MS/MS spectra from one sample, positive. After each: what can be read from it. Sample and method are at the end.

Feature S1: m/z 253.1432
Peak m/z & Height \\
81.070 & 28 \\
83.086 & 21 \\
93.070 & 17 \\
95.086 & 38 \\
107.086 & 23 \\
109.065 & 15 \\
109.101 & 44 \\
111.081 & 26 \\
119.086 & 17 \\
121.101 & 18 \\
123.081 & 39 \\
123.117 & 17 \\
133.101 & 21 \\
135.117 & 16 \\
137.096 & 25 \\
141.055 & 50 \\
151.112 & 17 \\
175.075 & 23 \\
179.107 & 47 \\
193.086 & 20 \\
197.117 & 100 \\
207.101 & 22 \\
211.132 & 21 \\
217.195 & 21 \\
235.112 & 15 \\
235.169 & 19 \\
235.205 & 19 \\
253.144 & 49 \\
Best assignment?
Composition C14H21O4+; not identified further. Estimated probability 1.00. Observed at 9.9 min.
Peaks:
- 253.144 C14H21O4+ (precursor)
- 197.117 C11H17O3+ loss of C3H4O
- 193.086 C11H13O3+ loss of C3H8O
- 179.107 C11H15O2+ loss of C3H6O2
- 175.075 C11H11O2+ loss of C3H10O2
- 151.112 C10H15O+
- 141.055 C7H9O3+
- 135.117 C10H15+
- 123.117 C9H15+
- 119.086 C9H11+
- 111.081 C7H11O+
- 109.101 C8H13+
- 109.065 C7H9O+
- 107.086 C8H11+
- 95.086 C7H11+
- 93.070 C7H9+
- 83.086 C6H11+
- 81.070 C6H9+

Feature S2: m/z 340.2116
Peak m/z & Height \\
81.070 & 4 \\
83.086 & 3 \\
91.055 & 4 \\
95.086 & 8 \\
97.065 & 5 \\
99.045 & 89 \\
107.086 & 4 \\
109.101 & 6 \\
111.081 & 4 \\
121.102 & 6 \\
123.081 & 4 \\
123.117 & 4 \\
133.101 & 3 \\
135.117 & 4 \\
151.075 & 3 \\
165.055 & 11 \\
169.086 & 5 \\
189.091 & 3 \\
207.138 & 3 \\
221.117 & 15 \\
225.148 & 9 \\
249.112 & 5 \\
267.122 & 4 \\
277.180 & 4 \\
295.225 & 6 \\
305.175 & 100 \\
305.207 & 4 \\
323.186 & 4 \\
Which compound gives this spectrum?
Composition C18H30NO5+; not identified further. Estimated probability 1.00. Observed at 9.9 min.
Peaks:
- 305.175 C18H25O4+ loss of H2O + NH3
- 221.117 C13H17O3+
- 169.086 C9H13O3+
- 165.055 C9H9O3+
- 135.117 C10H15+
- 123.117 C9H15+
- 111.081 C7H11O+
- 109.101 C8H13+
- 99.045 C5H7O2+
- 97.065 C6H9O+
- 95.086 C7H11+

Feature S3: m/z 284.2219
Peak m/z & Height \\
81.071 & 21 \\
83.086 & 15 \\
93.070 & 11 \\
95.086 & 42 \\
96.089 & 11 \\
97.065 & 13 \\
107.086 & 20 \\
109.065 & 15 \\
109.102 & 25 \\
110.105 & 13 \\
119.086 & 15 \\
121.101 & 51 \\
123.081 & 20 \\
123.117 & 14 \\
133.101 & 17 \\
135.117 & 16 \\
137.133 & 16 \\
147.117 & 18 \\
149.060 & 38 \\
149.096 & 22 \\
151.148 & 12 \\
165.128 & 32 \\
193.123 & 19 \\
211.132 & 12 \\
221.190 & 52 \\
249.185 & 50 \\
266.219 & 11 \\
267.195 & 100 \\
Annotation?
Composition C16H30NO3+; not identified further. Estimated probability 1.00. Observed at 9.9 min.
Peaks:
- 267.195 C16H27O3+ loss of NH3
- 249.185 C16H25O2+ loss of H2O + NH3
- 221.190 C15H25O+ loss of CH5NO2
- 165.128 C11H17O+
- 151.148 C11H19+
- 149.096 C10H13O+
- 149.060 C9H9O2+
- 147.117 C11H15+
- 137.133 C10H17+
- 135.117 C10H15+
- 123.117 C9H15+
- 119.086 C9H11+
- 109.102 C8H13+
- 109.065 C7H9O+
- 107.086 C8H11+
- 97.065 C6H9O+
- 95.086 C7H11+
- 93.070 C7H9+
- 83.086 C6H11+
- 81.071 C6H9+

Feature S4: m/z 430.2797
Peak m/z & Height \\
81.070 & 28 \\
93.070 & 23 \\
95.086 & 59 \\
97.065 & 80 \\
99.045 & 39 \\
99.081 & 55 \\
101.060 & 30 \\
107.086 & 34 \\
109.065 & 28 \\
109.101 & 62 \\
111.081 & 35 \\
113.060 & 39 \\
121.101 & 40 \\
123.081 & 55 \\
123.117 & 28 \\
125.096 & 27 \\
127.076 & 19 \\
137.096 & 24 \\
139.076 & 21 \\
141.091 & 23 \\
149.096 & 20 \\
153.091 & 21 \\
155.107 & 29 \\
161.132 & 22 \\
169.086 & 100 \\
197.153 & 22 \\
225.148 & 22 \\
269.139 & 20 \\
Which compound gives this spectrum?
Ion C22H40NO7+, likely [M+NH4]+ of C22H36O7; structure open. Estimated probability 0.92. Observed at 9.9 min.
Peaks:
- 269.139 C14H21O5+
- 225.148 C13H21O3+
- 197.153 C12H21O2+
- 169.086 C9H13O3+
- 161.132 C12H17+
- 155.107 C9H15O2+
- 153.091 C9H13O2+
- 149.096 C10H13O+
- 141.091 C8H13O2+
- 139.076 C8H11O2+
- 127.076 C7H11O2+
- 125.096 C8H13O+
- 123.117 C9H15+
- 113.060 C6H9O2+
- 111.081 C7H11O+
- 109.101 C8H13+
- 109.065 C7H9O+
- 107.086 C8H11+
- 101.060 C5H9O2+
- 99.081 C6H11O+
- 99.045 C5H7O2+
- 97.065 C6H9O+
- 95.086 C7H11+
- 93.070 C7H9+
- 81.070 C6H9+

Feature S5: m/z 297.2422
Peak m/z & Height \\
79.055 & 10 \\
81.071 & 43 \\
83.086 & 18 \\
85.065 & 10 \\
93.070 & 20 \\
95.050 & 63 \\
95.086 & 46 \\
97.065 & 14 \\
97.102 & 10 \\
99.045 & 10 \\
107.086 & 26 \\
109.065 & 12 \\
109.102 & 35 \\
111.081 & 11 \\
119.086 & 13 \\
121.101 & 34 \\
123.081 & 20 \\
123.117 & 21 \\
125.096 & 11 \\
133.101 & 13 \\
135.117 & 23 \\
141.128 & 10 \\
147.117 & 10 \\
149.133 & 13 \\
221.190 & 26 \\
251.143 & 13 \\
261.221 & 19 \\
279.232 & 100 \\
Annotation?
Composition C18H33O3+; not identified further. Estimated probability 1.00. Observed at 10.0 min.
Peaks:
- 279.232 C18H31O2+ loss of H2O
- 261.221 C18H29O+ loss of 2 H2O
- 221.190 C15H25O+ loss of C3H8O2
- 149.133 C11H17+
- 147.117 C11H15+
- 141.128 C9H17O+
- 135.117 C10H15+
- 125.096 C8H13O+
- 123.117 C9H15+
- 119.086 C9H11+
- 111.081 C7H11O+
- 109.102 C8H13+
- 109.065 C7H9O+
- 107.086 C8H11+
- 99.045 C5H7O2+
- 97.102 C7H13+
- 97.065 C6H9O+
- 95.086 C7H11+
- 95.050 C6H7O+
- 93.070 C7H9+
- 85.065 C5H9O+
- 83.086 C6H11+
- 81.071 C6H9+
- 79.055 C6H7+

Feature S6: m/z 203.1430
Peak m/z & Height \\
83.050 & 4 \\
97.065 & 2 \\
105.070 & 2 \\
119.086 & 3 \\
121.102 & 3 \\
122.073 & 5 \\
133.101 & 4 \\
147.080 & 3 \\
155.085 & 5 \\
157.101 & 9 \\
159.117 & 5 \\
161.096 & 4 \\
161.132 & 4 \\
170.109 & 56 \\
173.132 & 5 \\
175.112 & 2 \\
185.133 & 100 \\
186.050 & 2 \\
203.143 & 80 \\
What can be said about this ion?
Composition C14H19O+; not identified further. Estimated probability 1.00. Observed at 10.0 min.
Peaks:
- 203.143 C14H19O+ (precursor)
- 185.133 C14H17+ loss of H2O
- 173.132 C13H17+ loss of CH2O
- 170.109 C13H14+•
- 161.096 C11H13O+ loss of C3H6
- 159.117 C12H15+ loss of C2H4O
- 157.101 C12H13+ loss of C2H6O
- 155.085 C12H11+ loss of C2H8O
- 83.050 C5H7O+

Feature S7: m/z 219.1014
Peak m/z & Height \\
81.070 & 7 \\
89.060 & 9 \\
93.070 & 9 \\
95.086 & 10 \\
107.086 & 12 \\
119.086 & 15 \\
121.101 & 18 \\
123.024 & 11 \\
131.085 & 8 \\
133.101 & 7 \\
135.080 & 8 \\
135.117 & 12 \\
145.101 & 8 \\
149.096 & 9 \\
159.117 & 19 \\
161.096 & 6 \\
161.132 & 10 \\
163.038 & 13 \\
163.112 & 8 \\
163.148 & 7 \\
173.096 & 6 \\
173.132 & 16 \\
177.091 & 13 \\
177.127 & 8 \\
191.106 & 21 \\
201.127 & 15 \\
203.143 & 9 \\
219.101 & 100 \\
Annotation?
Composition C13H15O3+; not identified further. Estimated probability 1.00. Observed at 10.0 min.
Peaks:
- 219.101 C13H15O3+ (precursor)
- 191.106 C12H15O2+ loss of CO
- 177.091 C11H13O2+ loss of C2H2O
- 173.096 C12H13O+ loss of CH2O2
- 163.112 C11H15O+ loss of C2O2
- 161.096 C11H13O+ loss of C2H2O2
- 149.096 C10H13O+ loss of C3H2O2
- 145.101 C11H13+ loss of C2H2O3
- 135.117 C10H15+ loss of C3O3
- 131.085 C10H11+ loss of C3H4O3
- 119.086 C9H11+
- 107.086 C8H11+
- 95.086 C7H11+
- 93.070 C7H9+
- 81.070 C6H9+

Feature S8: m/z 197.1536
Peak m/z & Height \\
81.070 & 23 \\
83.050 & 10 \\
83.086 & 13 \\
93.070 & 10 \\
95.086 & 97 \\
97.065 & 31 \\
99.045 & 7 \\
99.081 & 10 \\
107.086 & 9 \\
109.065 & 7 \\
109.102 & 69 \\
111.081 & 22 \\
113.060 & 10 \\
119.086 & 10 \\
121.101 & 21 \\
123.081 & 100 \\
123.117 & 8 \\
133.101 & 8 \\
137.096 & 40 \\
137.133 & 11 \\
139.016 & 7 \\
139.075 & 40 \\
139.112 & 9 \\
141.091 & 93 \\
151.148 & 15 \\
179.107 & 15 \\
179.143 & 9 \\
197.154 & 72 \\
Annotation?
Composition C12H21O2+; not identified further. Estimated probability 1.00. May be an in-source fragment of S4. Observed at 10.0 min.
Peaks:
- 197.154 C12H21O2+ (precursor)
- 179.143 C12H19O+ loss of H2O
- 151.148 C11H19+ loss of CH2O2
- 141.091 C8H13O2+ loss of C4H8
- 139.112 C9H15O+ loss of C3H6O
- 139.075 C8H11O2+ loss of C4H10
- 137.133 C10H17+ loss of C2H4O2
- 123.117 C9H15+ loss of C3H6O2
- 119.086 C9H11+ loss of C3H10O2
- 113.060 C6H9O2+ loss of C6H12
- 111.081 C7H11O+ loss of C5H10O
- 109.102 C8H13+ loss of C4H8O2
- 109.065 C7H9O+ loss of C5H12O
- 107.086 C8H11+ loss of C4H10O2
- 99.081 C6H11O+ loss of C6H10O
- 99.045 C5H7O2+ loss of C7H14
- 97.065 C6H9O+
- 95.086 C7H11+
- 93.070 C7H9+
- 83.086 C6H11+
- 83.050 C5H7O+
- 81.070 C6H9+

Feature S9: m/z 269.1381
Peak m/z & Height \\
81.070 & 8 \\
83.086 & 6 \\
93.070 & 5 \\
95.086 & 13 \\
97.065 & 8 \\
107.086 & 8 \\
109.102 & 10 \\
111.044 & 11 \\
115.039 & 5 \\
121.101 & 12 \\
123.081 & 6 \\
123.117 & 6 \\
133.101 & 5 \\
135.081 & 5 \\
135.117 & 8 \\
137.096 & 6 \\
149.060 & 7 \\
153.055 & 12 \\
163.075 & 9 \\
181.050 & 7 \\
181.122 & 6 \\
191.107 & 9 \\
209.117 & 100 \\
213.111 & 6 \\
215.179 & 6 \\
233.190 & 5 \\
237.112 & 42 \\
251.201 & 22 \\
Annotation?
Composition C14H21O5+; not identified further. Estimated probability 0.98. Observed at 10.0 min.
Peaks:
- 237.112 C13H17O4+ loss of CH4O
- 209.117 C12H17O3+ loss of C2H4O2
- 191.107 C12H15O2+ loss of C2H6O3
- 181.122 C11H17O2+ loss of C3H4O3
- 181.050 C9H9O4+ loss of C5H12O
- 163.075 C10H11O2+
- 153.055 C8H9O3+
- 149.060 C9H9O2+
- 135.117 C10H15+
- 123.117 C9H15+
- 115.039 C5H7O3+
- 111.044 C6H7O2+
- 109.102 C8H13+
- 107.086 C8H11+
- 97.065 C6H9O+
- 95.086 C7H11+
- 93.070 C7H9+
- 83.086 C6H11+
- 81.070 C6H9+

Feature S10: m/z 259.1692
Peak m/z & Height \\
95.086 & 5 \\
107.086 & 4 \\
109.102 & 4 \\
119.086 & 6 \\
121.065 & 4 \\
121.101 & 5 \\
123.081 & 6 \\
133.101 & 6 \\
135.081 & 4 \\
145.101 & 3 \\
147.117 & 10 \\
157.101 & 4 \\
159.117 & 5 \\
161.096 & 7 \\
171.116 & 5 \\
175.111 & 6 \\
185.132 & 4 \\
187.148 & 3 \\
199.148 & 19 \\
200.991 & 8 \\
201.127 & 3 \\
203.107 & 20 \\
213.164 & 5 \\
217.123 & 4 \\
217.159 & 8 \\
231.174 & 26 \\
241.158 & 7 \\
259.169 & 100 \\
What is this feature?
Composition C17H23O2+; not identified further. Estimated probability 1.00. Observed at 10.0 min.
Peaks:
- 259.169 C17H23O2+ (precursor)
- 241.158 C17H21O+ loss of H2O
- 231.174 C16H23O+ loss of CO
- 217.159 C15H21O+ loss of C2H2O
- 217.123 C14H17O2+ loss of C3H6
- 213.164 C16H21+ loss of CH2O2
- 203.107 C13H15O2+ loss of C4H8
- 201.127 C14H17O+ loss of C3H6O
- 199.148 C15H19+ loss of C2H4O2
- 187.148 C14H19+ loss of C3H4O2
- 175.111 C12H15O+ loss of C5H8O
- 171.116 C13H15+ loss of C4H8O2
- 161.096 C11H13O+ loss of C6H10O
- 159.117 C12H15+
- 157.101 C12H13+
- 147.117 C11H15+
- 145.101 C11H13+
- 121.065 C8H9O+
- 119.086 C9H11+
- 109.102 C8H13+
- 107.086 C8H11+
- 95.086 C7H11+

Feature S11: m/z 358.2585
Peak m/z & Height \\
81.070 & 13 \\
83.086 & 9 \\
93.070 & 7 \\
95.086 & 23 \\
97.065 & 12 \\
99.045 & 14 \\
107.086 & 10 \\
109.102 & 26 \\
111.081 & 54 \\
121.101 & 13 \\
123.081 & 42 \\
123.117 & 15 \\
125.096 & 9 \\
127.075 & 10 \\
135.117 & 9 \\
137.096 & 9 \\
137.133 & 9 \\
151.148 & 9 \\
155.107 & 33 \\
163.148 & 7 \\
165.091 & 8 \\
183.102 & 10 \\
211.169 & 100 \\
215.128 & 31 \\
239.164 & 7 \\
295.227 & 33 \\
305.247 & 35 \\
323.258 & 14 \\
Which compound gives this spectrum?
Composition C19H36NO5+; not identified further. Estimated probability 0.98. Observed at 10.0 min.
Peaks:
- 295.227 C18H31O3+ loss of CH5NO2
- 239.164 C14H23O3+
- 215.128 C11H19O4+
- 211.169 C13H23O2+
- 183.102 C10H15O3+
- 165.091 C10H13O2+
- 163.148 C12H19+
- 155.107 C9H15O2+
- 151.148 C11H19+
- 137.133 C10H17+
- 135.117 C10H15+
- 127.075 C7H11O2+
- 125.096 C8H13O+
- 123.117 C9H15+
- 111.081 C7H11O+
- 109.102 C8H13+
- 107.086 C8H11+
- 99.045 C5H7O2+
- 97.065 C6H9O+
- 95.086 C7H11+
- 93.070 C7H9+
- 83.086 C6H11+
- 81.070 C6H9+

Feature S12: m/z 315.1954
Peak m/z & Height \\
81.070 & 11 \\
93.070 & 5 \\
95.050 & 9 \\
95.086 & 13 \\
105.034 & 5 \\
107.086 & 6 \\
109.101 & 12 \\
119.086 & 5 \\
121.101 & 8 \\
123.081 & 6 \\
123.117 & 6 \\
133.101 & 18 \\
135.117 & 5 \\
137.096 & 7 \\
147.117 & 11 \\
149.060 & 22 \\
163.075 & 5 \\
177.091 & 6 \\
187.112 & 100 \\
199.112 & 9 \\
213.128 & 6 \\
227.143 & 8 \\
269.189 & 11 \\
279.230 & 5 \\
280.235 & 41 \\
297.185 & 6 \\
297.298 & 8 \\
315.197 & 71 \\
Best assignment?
Composition C20H27O3+; not identified further. Estimated probability 0.99. Observed at 10.1 min.
Structure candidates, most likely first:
- CC(C)c1ccc2c(c1)C(=O)CC1C(C)(C(=O)O)CCCC21C as [M+H]+ 50%
- C=C(CO)c1ccc2c(c1)CCC1C(C)(C(=O)O)CCCC21C as [M+H]+ 12%
- CC(C)c1ccc2c(c1)C(OO)CC1C(C)(C(=O)O)CCCC21C as [M+H-H2O]+ 9%
- CC(C)(O)c1ccc2c(c1)C(O)CC1C(C)(C(=O)O)CCCC21C as [M+H-H2O]+ 7%
- C=CCOc1ccc2c(c1)C1(C)CCCC(C)(C(=O)O)C1CC2 as [M+H]+ 5%
- not listed 17%
Peaks:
- 315.197 C20H27O3+ (precursor)
- 297.185 C20H25O2+ loss of H2O
- 227.143 C16H19O+ loss of C4H8O2
- 213.128 C15H17O+
- 199.112 C14H15O+
- 187.112 C13H15O+
- 177.091 C11H13O2+
- 163.075 C10H11O2+
- 149.060 C9H9O2+
- 147.117 C11H15+
- 135.117 C10H15+
- 123.117 C9H15+
- 119.086 C9H11+
- 109.101 C8H13+
- 107.086 C8H11+
- 105.034 C7H5O+
- 95.086 C7H11+
- 95.050 C6H7O+
- 93.070 C7H9+
- 81.070 C6H9+

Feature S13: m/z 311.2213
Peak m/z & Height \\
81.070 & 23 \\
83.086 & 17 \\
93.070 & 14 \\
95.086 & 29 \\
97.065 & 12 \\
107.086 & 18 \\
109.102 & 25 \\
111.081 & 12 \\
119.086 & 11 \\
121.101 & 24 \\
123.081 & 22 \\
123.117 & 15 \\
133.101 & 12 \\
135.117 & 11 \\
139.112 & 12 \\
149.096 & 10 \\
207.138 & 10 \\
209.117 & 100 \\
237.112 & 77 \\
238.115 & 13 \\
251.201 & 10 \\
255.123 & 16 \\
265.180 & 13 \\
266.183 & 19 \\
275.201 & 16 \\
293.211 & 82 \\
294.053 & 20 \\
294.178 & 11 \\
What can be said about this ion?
Composition C18H31O4+; not identified further. Estimated probability 0.99. Observed at 10.1 min.
Peaks:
- 275.201 C18H27O2+ loss of 2 H2O
- 265.180 C16H25O3+ loss of C2H6O
- 251.201 C16H27O2+ loss of C2H4O2
- 209.117 C12H17O3+
- 207.138 C13H19O2+
- 149.096 C10H13O+
- 139.112 C9H15O+
- 135.117 C10H15+
- 123.117 C9H15+
- 119.086 C9H11+
- 111.081 C7H11O+
- 109.102 C8H13+
- 107.086 C8H11+
- 97.065 C6H9O+
- 95.086 C7H11+
- 93.070 C7H9+
- 83.086 C6H11+
- 81.070 C6H9+

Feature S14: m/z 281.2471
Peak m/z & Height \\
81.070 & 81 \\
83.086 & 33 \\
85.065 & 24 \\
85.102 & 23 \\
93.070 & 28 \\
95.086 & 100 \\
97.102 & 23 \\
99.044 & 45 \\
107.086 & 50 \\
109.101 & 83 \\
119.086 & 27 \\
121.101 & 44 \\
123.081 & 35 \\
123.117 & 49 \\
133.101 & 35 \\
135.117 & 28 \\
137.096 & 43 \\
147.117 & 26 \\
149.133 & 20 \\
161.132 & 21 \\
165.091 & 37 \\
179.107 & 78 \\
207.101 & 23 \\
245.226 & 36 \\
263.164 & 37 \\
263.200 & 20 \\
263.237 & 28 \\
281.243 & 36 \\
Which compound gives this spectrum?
Composition C18H33O2+; not identified further. Likely class: Fatty Acyls. Estimated probability 1.00. Observed at 10.1 min.
Peaks:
- 263.237 C18H31O+ loss of H2O
- 245.226 C18H29+ loss of 2 H2O
- 149.133 C11H17+
- 147.117 C11H15+
- 135.117 C10H15+
- 123.117 C9H15+
- 119.086 C9H11+
- 109.101 C8H13+
- 107.086 C8H11+
- 99.044 C5H7O2+
- 97.102 C7H13+
- 95.086 C7H11+
- 93.070 C7H9+
- 85.102 C6H13+
- 85.065 C5H9O+
- 83.086 C6H11+
- 81.070 C6H9+

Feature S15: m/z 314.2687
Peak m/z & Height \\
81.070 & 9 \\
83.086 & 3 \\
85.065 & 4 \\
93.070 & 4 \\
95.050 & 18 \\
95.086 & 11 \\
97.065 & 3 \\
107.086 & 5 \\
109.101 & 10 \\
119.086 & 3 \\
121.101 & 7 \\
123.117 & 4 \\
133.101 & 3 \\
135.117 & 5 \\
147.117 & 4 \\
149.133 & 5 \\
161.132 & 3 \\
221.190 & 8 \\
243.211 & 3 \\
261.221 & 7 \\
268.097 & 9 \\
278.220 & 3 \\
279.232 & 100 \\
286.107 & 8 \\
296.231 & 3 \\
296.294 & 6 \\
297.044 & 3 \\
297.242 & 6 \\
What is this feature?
Ion C18H36NO3+, likely [M+NH4]+ of C18H32O3; structure open. Estimated probability 0.96. Observed at 10.1 min.
Structure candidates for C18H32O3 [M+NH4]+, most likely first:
- CCCCCCCCCCC(=O)CCC(=O)CCC(C)=O (in silico) 4%
- octadecane-3,6,9-trione, CCCCCCCCCC(=O)CCC(=O)CCC(=O)CC 3%
- 15,15-dimethylhexadecane-2,5,13-trione, CC(=O)CCC(=O)CCCCCCCC(=O)CC(C)(C)C 3%
- not listed 90%
Peaks:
- 279.232 C18H31O2+ loss of H2O + NH3
- 221.190 C15H25O+ loss of C3H11NO2
- 149.133 C11H17+
- 135.117 C10H15+
- 123.117 C9H15+
- 109.101 C8H13+
- 107.086 C8H11+
- 95.086 C7H11+
- 95.050 C6H7O+
- 93.070 C7H9+
- 85.065 C5H9O+
- 81.070 C6H9+

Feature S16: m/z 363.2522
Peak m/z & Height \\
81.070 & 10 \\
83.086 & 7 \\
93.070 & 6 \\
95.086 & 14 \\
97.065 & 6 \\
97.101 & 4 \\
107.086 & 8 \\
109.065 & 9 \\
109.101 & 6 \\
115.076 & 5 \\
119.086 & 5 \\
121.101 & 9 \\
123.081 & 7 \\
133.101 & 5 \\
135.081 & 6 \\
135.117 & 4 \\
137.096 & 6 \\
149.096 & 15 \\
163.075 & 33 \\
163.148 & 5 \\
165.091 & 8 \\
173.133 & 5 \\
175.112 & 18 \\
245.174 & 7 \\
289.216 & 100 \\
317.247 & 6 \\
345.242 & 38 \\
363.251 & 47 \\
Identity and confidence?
Composition C22H35O4+; not identified further. Estimated probability 0.99. Observed at 10.2 min.
Peaks:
- 363.251 C22H35O4+ (precursor)
- 345.242 C22H33O3+ loss of H2O
- 289.216 C19H29O2+ loss of C3H6O2
- 175.112 C12H15O+
- 173.133 C13H17+
- 165.091 C10H13O2+
- 163.148 C12H19+
- 163.075 C10H11O2+
- 149.096 C10H13O+
- 135.117 C10H15+
- 119.086 C9H11+
- 115.076 C6H11O2+
- 109.101 C8H13+
- 109.065 C7H9O+
- 107.086 C8H11+
- 97.101 C7H13+
- 97.065 C6H9O+
- 95.086 C7H11+
- 93.070 C7H9+
- 83.086 C6H11+
- 81.070 C6H9+

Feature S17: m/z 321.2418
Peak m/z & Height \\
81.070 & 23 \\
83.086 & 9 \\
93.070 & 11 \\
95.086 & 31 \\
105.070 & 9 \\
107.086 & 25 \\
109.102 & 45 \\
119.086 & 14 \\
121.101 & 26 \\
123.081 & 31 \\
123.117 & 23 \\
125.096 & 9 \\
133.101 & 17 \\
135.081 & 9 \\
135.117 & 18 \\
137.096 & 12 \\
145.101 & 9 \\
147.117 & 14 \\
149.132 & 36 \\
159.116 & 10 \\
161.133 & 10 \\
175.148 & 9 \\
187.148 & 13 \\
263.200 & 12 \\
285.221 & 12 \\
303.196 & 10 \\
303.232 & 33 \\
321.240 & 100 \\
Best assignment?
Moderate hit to 6-Oxocativic acid, CC1=CC(=O)C2C(C)(C)CCCC2(C)C1CCC(C)CC(=O)O; C20H32O3 as [M+H]+. The formula is firmer than the structure. Could also be CC1=C(CCC(C)CC(=O)O)C2(C)CCCC(C)(C)C2C(=O)C1. Class: Prenol lipids. Observed at 10.2 min.
Peaks:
- 321.240 C20H33O3+ (precursor)
- 303.232 C20H31O2+ loss of H2O
- 285.221 C20H29O+ loss of 2 H2O
- 187.148 C14H19+
- 175.148 C13H19+
- 161.133 C12H17+
- 159.116 C12H15+
- 149.132 C11H17+
- 147.117 C11H15+
- 145.101 C11H13+
- 135.117 C10H15+
- 123.117 C9H15+
- 119.086 C9H11+
- 109.102 C8H13+
- 107.086 C8H11+
- 105.070 C8H9+
- 95.086 C7H11+
- 93.070 C7H9+
- 83.086 C6H11+
- 81.070 C6H9+

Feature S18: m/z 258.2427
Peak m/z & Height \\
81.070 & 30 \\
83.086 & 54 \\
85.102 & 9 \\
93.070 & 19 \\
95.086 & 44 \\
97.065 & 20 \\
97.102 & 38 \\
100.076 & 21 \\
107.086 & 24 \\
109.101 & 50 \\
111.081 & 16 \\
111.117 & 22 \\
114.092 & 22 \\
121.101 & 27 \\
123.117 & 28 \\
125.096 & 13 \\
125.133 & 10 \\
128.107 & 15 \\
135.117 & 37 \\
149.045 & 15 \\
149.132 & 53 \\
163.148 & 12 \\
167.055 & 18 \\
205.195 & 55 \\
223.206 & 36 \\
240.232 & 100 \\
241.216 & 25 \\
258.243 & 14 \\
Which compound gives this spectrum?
Composition C15H32NO2+; not identified further. Estimated probability 1.00. Observed at 10.2 min.
Peaks:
- 258.243 C15H32NO2+ (precursor)
- 240.232 C15H30NO+ loss of H2O
- 223.206 C15H27O+ loss of H2O + NH3
- 205.195 C15H25+ loss of 2 H2O + NH3
- 163.148 C12H19+ loss of C3H13NO2
- 135.117 C10H15+
- 128.107 C7H14NO+
- 125.133 C9H17+
- 125.096 C8H13O+
- 123.117 C9H15+
- 114.092 C6H12NO+
- 111.117 C8H15+
- 111.081 C7H11O+
- 109.101 C8H13+
- 107.086 C8H11+
- 100.076 C5H10NO+
- 97.102 C7H13+
- 97.065 C6H9O+
- 95.086 C7H11+
- 93.070 C7H9+
- 85.102 C6H13+
- 83.086 C6H11+
- 81.070 C6H9+

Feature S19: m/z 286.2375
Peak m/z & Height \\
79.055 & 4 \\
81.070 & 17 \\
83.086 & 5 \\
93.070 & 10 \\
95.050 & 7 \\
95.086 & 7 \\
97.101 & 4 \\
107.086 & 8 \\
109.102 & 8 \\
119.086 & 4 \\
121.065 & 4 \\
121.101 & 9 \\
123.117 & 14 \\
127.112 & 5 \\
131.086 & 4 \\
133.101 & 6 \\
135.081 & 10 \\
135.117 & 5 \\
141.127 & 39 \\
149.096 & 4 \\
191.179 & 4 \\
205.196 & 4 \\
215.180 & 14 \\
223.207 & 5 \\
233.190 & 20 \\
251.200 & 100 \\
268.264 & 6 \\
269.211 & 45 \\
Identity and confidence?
Ion C16H32NO3+, likely [M+NH4]+ of C16H28O3; structure open. Estimated probability 0.94. Observed at 10.2 min.
Peaks:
- 251.200 C16H27O2+ loss of H2O + NH3
- 233.190 C16H25O+ loss of 2 H2O + NH3
- 223.207 C15H27O+ loss of CH5NO2
- 215.180 C16H23+ loss of H9NO3
- 149.096 C10H13O+
- 141.127 C9H17O+
- 135.117 C10H15+
- 131.086 C10H11+
- 127.112 C8H15O+
- 123.117 C9H15+
- 121.065 C8H9O+
- 119.086 C9H11+
- 109.102 C8H13+
- 107.086 C8H11+
- 97.101 C7H13+
- 95.086 C7H11+
- 95.050 C6H7O+
- 93.070 C7H9+
- 83.086 C6H11+
- 81.070 C6H9+
- 79.055 C6H7+

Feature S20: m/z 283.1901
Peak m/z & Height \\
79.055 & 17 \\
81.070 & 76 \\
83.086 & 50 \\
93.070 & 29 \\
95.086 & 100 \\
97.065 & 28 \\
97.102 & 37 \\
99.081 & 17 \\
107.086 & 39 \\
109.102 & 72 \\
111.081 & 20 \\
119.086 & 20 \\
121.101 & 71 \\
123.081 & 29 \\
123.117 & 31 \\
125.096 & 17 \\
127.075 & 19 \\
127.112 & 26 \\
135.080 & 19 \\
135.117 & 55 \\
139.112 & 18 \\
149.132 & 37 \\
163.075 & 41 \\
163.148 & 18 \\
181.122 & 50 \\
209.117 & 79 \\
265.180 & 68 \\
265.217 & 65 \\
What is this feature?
Composition C16H27O4+; not identified further. Estimated probability 0.99. Observed at 10.2 min.
Structure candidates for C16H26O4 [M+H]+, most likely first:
- bis[(Z)-hex-2-enyl] butanedioate, CCCC=CCOC(=O)CCC(=O)OCC=CCCC 6%
- bis(3-methylbut-2-enyl) hexanedioate, CC(C)=CCOC(=O)CCCCC(=O)OCC=C(C)C 4%
- not listed 90%
Peaks:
- 265.180 C16H25O3+ loss of H2O
- 209.117 C12H17O3+ loss of C4H10O
- 181.122 C11H17O2+
- 163.148 C12H19+
- 149.132 C11H17+
- 139.112 C9H15O+
- 135.117 C10H15+
- 127.112 C8H15O+
- 127.075 C7H11O2+
- 125.096 C8H13O+
- 123.117 C9H15+
- 119.086 C9H11+
- 111.081 C7H11O+
- 109.102 C8H13+
- 107.086 C8H11+
- 99.081 C6H11O+
- 97.102 C7H13+
- 97.065 C6H9O+
- 95.086 C7H11+
- 93.070 C7H9+
- 83.086 C6H11+
- 81.070 C6H9+
- 79.055 C6H7+

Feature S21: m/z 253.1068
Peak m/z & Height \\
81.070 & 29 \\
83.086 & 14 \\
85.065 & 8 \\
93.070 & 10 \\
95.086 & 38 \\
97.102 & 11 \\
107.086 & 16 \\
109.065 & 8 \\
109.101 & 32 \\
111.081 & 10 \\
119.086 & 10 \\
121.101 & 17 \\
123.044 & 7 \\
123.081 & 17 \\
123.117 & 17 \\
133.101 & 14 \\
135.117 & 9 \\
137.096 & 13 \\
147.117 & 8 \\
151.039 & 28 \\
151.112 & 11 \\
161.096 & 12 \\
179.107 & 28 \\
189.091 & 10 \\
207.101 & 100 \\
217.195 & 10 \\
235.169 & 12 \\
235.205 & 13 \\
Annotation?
Ion C13H17O5+, likely [M+H]+ of C13H16O5; structure open. Estimated probability 0.95. Observed at 10.2 min.
Peaks:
- 207.101 C12H15O3+ loss of CH2O2
- 189.091 C12H13O2+ loss of CH2O2 + H2O
- 179.107 C11H15O2+ loss of C2H2O3
- 161.096 C11H13O+ loss of C2H4O4
- 151.112 C10H15O+
- 151.039 C8H7O3+
- 147.117 C11H15+
- 135.117 C10H15+
- 123.117 C9H15+
- 123.044 C7H7O2+
- 119.086 C9H11+
- 111.081 C7H11O+
- 109.101 C8H13+
- 109.065 C7H9O+
- 107.086 C8H11+
- 97.102 C7H13+
- 95.086 C7H11+
- 93.070 C7H9+
- 85.065 C5H9O+
- 83.086 C6H11+
- 81.070 C6H9+

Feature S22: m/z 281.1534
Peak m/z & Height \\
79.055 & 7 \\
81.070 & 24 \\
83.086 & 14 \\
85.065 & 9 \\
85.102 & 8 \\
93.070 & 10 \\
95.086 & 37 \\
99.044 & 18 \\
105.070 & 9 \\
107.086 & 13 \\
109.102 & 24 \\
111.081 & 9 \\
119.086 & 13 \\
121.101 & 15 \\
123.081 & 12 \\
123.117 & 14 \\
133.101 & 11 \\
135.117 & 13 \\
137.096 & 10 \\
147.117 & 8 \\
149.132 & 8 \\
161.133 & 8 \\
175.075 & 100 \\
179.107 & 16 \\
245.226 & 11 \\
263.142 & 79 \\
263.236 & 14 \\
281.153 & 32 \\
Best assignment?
Composition C19H21O2+; not identified further. Estimated probability 0.99. Observed at 10.2 min.
Peaks:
- 281.153 C19H21O2+ (precursor)
- 179.107 C11H15O2+
- 175.075 C11H11O2+
- 161.133 C12H17+
- 149.132 C11H17+
- 147.117 C11H15+
- 135.117 C10H15+
- 123.117 C9H15+
- 119.086 C9H11+
- 111.081 C7H11O+
- 109.102 C8H13+
- 107.086 C8H11+
- 105.070 C8H9+
- 99.044 C5H7O2+
- 95.086 C7H11+
- 93.070 C7H9+
- 85.102 C6H13+
- 85.065 C5H9O+
- 83.086 C6H11+
- 81.070 C6H9+
- 79.055 C6H7+

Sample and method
Instrument: Q Exactive
Method: IODA acquisition, positive mode
Run type: blank
Project: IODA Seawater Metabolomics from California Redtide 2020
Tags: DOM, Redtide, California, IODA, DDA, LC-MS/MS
